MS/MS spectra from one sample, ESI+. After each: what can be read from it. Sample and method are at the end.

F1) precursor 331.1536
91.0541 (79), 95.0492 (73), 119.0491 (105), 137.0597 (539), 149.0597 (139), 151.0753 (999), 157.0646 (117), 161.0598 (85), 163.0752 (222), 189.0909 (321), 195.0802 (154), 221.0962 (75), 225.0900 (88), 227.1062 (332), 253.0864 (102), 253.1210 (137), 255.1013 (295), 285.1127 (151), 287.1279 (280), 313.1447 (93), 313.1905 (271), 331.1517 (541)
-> No annotation. RT = 3.6 min

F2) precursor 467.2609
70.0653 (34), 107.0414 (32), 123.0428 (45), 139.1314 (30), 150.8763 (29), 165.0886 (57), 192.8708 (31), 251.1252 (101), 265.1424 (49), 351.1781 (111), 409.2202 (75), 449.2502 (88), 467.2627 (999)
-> Formula C21H34N6O6 ([M+H]+), rings plus double bonds: 8. No structure assigned. RT = 3.6 min.
Assigned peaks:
m/z 467.2627 C21H35N6O6+ precursor
m/z 449.2502 C21H33N6O5+ loss of H2O
m/z 409.2202 C18H29N6O5+ loss of C3H6O
m/z 351.1781 C15H23N6O4+ loss of C6H12O2
m/z 251.1252 C10H15N6O2+
m/z 165.0886 C6H9N6+
m/z 123.0428 C5H5N3O+•
m/z 70.0653 C4H8N+

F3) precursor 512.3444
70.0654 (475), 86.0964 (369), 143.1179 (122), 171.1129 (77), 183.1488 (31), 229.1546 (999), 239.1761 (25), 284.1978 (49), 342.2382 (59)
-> Ion C25H46N5O6+, likely [M+H]+ of C25H45N5O6; structure open. RT = 3.6 min.
Assigned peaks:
m/z 342.2382 C17H32N3O4+ loss of C8H14N2O2
m/z 229.1546 C11H21N2O3+
m/z 171.1129 C8H15N2O2+
m/z 143.1179 C7H15N2O+
m/z 86.0964 C5H12N+
m/z 70.0654 C4H8N+

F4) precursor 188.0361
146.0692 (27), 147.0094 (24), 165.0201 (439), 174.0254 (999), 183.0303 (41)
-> Unknown. RT = 3.7 min

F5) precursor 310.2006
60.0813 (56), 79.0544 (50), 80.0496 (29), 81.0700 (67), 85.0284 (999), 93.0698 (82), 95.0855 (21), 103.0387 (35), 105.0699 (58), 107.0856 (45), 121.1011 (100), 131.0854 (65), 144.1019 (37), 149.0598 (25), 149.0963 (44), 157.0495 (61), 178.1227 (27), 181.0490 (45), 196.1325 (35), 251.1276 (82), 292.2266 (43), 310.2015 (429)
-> acylcarnitine; CAR 10:3; C17H27NO4; [M+H]+. RT = 3.7 min.
Assigned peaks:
m/z 310.2015 C17H28NO4+ precursor
m/z 251.1276 C14H19O4+ loss of C3H9N
m/z 181.0490 C9H9O4+ loss of C8H19N
m/z 157.0495 C7H9O4+ loss of C10H19N
m/z 149.0963 C10H13O+ loss of C7H15NO3
m/z 131.0854 C10H11+ loss of C7H17NO4
m/z 121.1011 C9H13+ loss of C8H15NO4
m/z 107.0856 C8H11+
m/z 105.0699 C8H9+
m/z 93.0698 C7H9+
m/z 85.0284 C4H5O2+
m/z 81.0700 C6H9+
m/z 79.0544 C6H7+
m/z 60.0813 C3H10N+

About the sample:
Source given for the study: environmental samples
MS platform: Q Exactive
Method: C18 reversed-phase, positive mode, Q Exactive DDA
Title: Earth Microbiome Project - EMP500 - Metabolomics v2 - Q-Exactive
